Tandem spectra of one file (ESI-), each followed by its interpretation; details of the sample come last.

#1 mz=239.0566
big peaks [above 33% of base peak]	121.0296 [C7H5O2-]
small peaks [below 8%]	59.0138	71.0138	89.0246	93.0345
Result: C11H11O6-; most likely C11H12O6 as [M-H]-. No structure assigned. Class: Benzene and substituted derivatives. Estimated probability 0.97. CE 27.5.
Ranked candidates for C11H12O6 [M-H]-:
4-(1,3-dihydroxypropan-2-yloxycarbonyl)benzoic acid, O=C(O)c1ccc(C(=O)OC(CO)CO)cc1, p=0.22
4-(2,3-dihydroxypropoxycarbonyl)benzoic acid, O=C(O)c1ccc(C(=O)OCC(O)CO)cc1, p=0.14
2-(1,3-dihydroxypropan-2-yloxycarbonyl)benzoic acid, O=C(O)c1ccccc1C(=O)OC(CO)CO, p=0.04
other, p=0.60

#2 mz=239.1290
big peaks [above 33% of base peak]	85.0296 [C4H5O2-]	97.0294 [C5H5O2-]	221.1189 [C13H17O3-]	239.1291 [C13H19O4- (precursor)]
mid-size peaks [8-33%]	57.0346 [C3H5O-]	59.0139 [C2H3O2-]	71.0138 [C3H3O2-]	83.0503 [C5H7O-]	84.0219	89.0246 [C3H5O3-]	110.0373	171.1030 [C9H15O3-]	177.1290 [C12H17O-]
small peaks [below 8%]	67.0191 [C4H3O-]	69.0348 [C4H5O-]	81.0347 [C5H5O-]	155.1077	193.1234 [C12H17O2-]
Result: Composition C13H19O4-; not identified further. Estimated probability 1.00. CE 27.5.

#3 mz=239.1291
big peaks [above 33% of base peak]	59.0139 [C2H3O2-]	71.0138 [C3H3O2-]	85.0296 [C4H5O2-]	89.0246 [C3H5O3-]	179.0566	221.1186 [C13H17O3-]	239.1296 [C13H19O4- (precursor)]
mid-size peaks [8-33%]	83.0505 [C5H7O-]	97.0297 [C5H5O2-]	171.1035 [C9H15O3-]
small peaks [below 8%]	87.0090 [C3H3O3-]	101.0245 [C4H5O3-]	113.0244 [C5H5O3-]	119.0351 [C4H7O4-]	121.0297 [C7H5O2-]	161.0451	193.1233 [C12H17O2-]	195.1391 [C12H19O2-]
Result: Composition C13H19O4-; not identified further. Estimated probability 0.98. CE 27.5.

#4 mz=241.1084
big peaks [above 33% of base peak]	197.1187 [C11H17O3-]	241.1087 [C12H17O5- (precursor)]
small peaks [below 8%]	55.0191	57.0345	69.0347 [C4H5O-]	71.0503 [C4H7O-]	82.0029	92.1009	97.0661	125.0973	151.1129	153.1284 [C10H17O-]	179.1077 [C11H15O2-]	181.0734	209.7944	223.0982
Result: C12H17O5-; most likely C12H18O5 as [M-H]-. No structure assigned. Estimated probability 1.00. CE 27.5.

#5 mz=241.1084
big peaks [above 33% of base peak]	199.0980 [C10H15O4-]
mid-size peaks [8-33%]	59.0139 [C2H3O2-]	153.0923 [C9H13O2-]
small peaks [below 8%]	71.0139	89.0245	97.0659	110.0376	121.0299	123.0818 [C8H11O-]	135.0816	137.0971 [C9H13O-]	181.0718	181.0872 [C10H13O3-]	200.1006	241.1080 [C12H17O5- (precursor)]
Result: C12H17O5-; most likely C12H18O5 as [M-H]-. No structure assigned. Estimated probability 0.95. CE 27.5.

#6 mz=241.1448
big peaks [above 33% of base peak]	165.1286 [C11H17O-]
mid-size peaks [8-33%]	97.0659 [C6H9O-]	111.0817 [C7H11O-]	181.0724	197.1550
small peaks [below 8%]	59.0139	71.0140	83.0502 [C5H7O-]	95.0505 [C6H7O-]	101.0243	163.1131 [C11H15O-]	209.1181 [C12H17O3-]	241.1436 [C13H21O4- (precursor)]
Result: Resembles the [M-H]- spectrum of 9-methoxycarbonyldec-9-enoic acid (C=C(CCCCCCCC(=O)O)C(=O)OC, m/z 227.1289); the precursor differs by +CH2. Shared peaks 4, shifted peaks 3. Ion C13H21O4-, neutral C13H22O4. The scaffold is a hypothesis. CE 27.5.

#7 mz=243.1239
big peaks [above 33% of base peak]	207.1030 [C12H15O3-]	225.1135 [C12H17O4-]	243.1239 [C12H19O5- (precursor)]
mid-size peaks [8-33%]	99.0089 [C4H3O3-]	181.1237 [C11H17O2-]	199.1346 [C11H19O3-]
small peaks [below 8%]	71.0503 [C4H7O-]	92.1081	97.0296 [C5H5O2-]	97.0662	109.0663 [C7H9O-]	125.0973 [C8H13O-]	142.0264	155.1437 [C10H19O-]	163.1128 [C11H15O-]	226.1164
Result: [M-H]-, C12H20O5, O=C(O)CCCCCCCC(=O)CCC(=O)O, 4-Oxododecanedioic acid [level 2]. Compound class: Organic acids and derivatives / Keto acids and derivatives. CE 27.5.

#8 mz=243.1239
big peaks [above 33% of base peak]	59.0139 [C2H3O2-]	139.1130 [C9H15O-]	183.1028 [C10H15O3-]	243.1241 [C12H19O5- (precursor)]
mid-size peaks [8-33%]	57.0346 [C3H5O-]	181.1235 [C11H17O2-]	199.1344 [C11H19O3-]	225.1137 [C12H17O4-]
small peaks [below 8%]	57.0588	73.0295	74.0207	85.8865	163.1142	165.0930	207.1028
Result: Composition C12H19O5-; not identified further. Estimated probability 1.00. CE 27.5.

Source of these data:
Species named by the depositors: Prunus persica
Instrument: Q Exactive
Project: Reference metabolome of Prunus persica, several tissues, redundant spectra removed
